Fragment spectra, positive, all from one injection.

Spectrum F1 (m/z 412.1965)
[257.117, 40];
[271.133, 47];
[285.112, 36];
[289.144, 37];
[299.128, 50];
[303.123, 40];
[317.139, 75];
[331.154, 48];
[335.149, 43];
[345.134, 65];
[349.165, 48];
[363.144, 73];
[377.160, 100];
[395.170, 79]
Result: Likely formula C20H26O8 ([M+NH4]+, ion C20H30NO8+). Eluted at 6.9 min.
Annotated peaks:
  271.133 C17H19O3+
  285.112 C17H17O4+
  289.144 C17H21O4+
  299.128 C18H19O4+
  303.123 C17H19O5+
  317.139 C18H21O5+ loss of C2H9NO3
  331.154 C19H23O5+ loss of CH7NO3
  335.149 C18H23O6+ loss of C2H7NO2
  345.134 C19H21O6+ loss of CH9NO2
  349.165 C19H25O6+ loss of CH5NO2
  363.144 C19H23O7+ loss of CH7NO
  377.160 C20H25O7+ loss of H2O + NH3
  395.170 C20H27O8+ loss of NH3

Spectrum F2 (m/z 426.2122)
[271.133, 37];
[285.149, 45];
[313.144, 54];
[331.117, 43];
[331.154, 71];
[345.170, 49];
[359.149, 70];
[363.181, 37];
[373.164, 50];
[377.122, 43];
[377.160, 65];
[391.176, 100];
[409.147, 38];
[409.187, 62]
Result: Likely formula C21H28O8 ([M+NH4]+, ion C21H32NO8+). Eluted at 6.9 min.
Annotated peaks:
  285.149 C18H21O3+
  313.144 C19H21O4+
  331.117 C18H19O6+ loss of C3H13NO2
  331.154 C19H23O5+ loss of C2H9NO3
  345.170 C20H25O5+ loss of CH7NO3
  359.149 C20H23O6+ loss of CH9NO2
  363.181 C20H27O6+ loss of CH5NO2
  373.164 C21H25O6+ loss of 2 H2O + NH3
  377.160 C20H25O7+ loss of CH7NO
  391.176 C21H27O7+ loss of H2O + NH3
  409.187 C21H29O8+ loss of NH3

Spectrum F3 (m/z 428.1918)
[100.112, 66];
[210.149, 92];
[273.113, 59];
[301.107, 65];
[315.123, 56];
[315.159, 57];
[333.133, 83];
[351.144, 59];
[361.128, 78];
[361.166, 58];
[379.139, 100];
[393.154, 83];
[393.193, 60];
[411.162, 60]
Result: The ion is C20H30NO9+. Eluted at 6.9 min.
Annotated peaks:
  210.149 C12H20NO2+
  301.107 C17H17O5+
  315.123 C18H19O5+
  315.159 C19H23O4+
  333.133 C18H21O6+ loss of C2H9NO3
  351.144 C18H23O7+ loss of C2H7NO2
  361.128 C19H21O7+ loss of CH9NO2
  379.139 C19H23O8+ loss of CH7NO
  393.154 C20H25O8+ loss of H2O + NH3

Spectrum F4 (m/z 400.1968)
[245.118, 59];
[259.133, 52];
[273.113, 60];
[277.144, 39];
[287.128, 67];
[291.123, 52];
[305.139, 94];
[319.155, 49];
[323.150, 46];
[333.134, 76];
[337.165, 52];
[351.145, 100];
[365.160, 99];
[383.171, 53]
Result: Likely formula C19H26O8 ([M+NH4]+, ion C19H30NO8+). Eluted at 6.9 min.
Annotated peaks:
  259.133 C16H19O3+
  273.113 C16H17O4+
  277.144 C16H21O4+
  287.128 C17H19O4+
  291.123 C16H19O5+
  305.139 C17H21O5+ loss of C2H9NO3
  319.155 C18H23O5+ loss of CH7NO3
  323.150 C17H23O6+ loss of C2H7NO2
  333.134 C18H21O6+ loss of CH9NO2
  337.165 C18H25O6+ loss of CH5NO2
  351.145 C18H23O7+ loss of CH7NO
  365.160 C19H25O7+ loss of H2O + NH3
  383.171 C19H27O8+ loss of NH3

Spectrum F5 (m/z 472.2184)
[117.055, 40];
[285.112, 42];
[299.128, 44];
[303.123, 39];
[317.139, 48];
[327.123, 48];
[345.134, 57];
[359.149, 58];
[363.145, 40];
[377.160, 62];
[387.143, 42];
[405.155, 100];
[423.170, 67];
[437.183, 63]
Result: Likely formula C22H30O10 ([M+NH4]+, ion C22H34NO10+). Eluted at 6.9 min.
Annotated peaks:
  117.055 C5H9O3+
  327.123 C19H19O5+
  345.134 C19H21O6+
  359.149 C20H23O6+
  363.145 C19H23O7+
  377.160 C20H25O7+ loss of C2H9NO3
  387.143 C21H23O7+ loss of CH11NO3
  405.155 C21H25O8+ loss of CH9NO2

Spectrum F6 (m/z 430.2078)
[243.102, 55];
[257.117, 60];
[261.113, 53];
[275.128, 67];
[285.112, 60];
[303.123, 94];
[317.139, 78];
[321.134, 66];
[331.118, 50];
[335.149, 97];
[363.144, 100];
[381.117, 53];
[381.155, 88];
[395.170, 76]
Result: Likely formula C20H28O9 ([M+NH4]+, ion C20H32NO9+). Eluted at 6.9 min.
Annotated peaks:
  285.112 C17H17O4+
  303.123 C17H19O5+
  317.139 C18H21O5+
  321.134 C17H21O6+
  331.118 C18H19O6+ loss of C2H13NO3
  335.149 C18H23O6+ loss of C2H9NO3
  363.144 C19H23O7+ loss of CH9NO2
  381.155 C19H25O8+ loss of CH7NO
  395.170 C20H27O8+ loss of H2O + NH3

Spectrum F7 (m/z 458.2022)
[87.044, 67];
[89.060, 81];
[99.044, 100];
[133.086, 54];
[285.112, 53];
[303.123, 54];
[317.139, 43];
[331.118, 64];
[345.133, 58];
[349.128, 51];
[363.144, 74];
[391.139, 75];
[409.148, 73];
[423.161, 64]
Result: Likely formula C21H28O10 ([M+NH4]+, ion C21H32NO10+). Eluted at 7.0 min.
Annotated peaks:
  87.044 C4H7O2+
  89.060 C4H9O2+
  99.044 C5H7O2+
  133.086 C6H13O3+
  317.139 C18H21O5+
  331.118 C18H19O6+
  345.133 C19H21O6+
  349.128 C18H21O7+
  363.144 C19H23O7+ loss of C2H9NO3
  391.139 C20H23O8+ loss of CH9NO2

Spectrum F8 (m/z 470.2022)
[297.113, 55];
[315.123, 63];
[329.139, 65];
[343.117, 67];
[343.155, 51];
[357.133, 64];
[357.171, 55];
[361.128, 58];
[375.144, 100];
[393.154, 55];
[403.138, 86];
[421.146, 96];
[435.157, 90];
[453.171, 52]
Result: Likely formula C22H28O10 ([M+NH4]+, ion C22H32NO10+). Eluted at 7.0 min.
Annotated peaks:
  329.139 C19H21O5+
  343.117 C19H19O6+
  343.155 C20H23O5+
  357.133 C20H21O6+
  357.171 C21H25O5+
  361.128 C19H21O7+
  375.144 C20H23O7+ loss of C2H9NO3
  393.154 C20H25O8+ loss of C2H7NO2
  403.138 C21H23O8+ loss of CH9NO2

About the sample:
Source given for the study: environmental samples
Mass spectrometer: Q Exactive
Study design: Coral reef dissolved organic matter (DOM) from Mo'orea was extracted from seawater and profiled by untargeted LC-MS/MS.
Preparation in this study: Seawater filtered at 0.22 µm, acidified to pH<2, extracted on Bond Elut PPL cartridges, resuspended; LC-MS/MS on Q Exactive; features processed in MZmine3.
Method: Q Exactive LC-MS/MS, PPL extract
Material: seawater DOM (PPL extract)
Setting: coral reef, Mo'orea
Study: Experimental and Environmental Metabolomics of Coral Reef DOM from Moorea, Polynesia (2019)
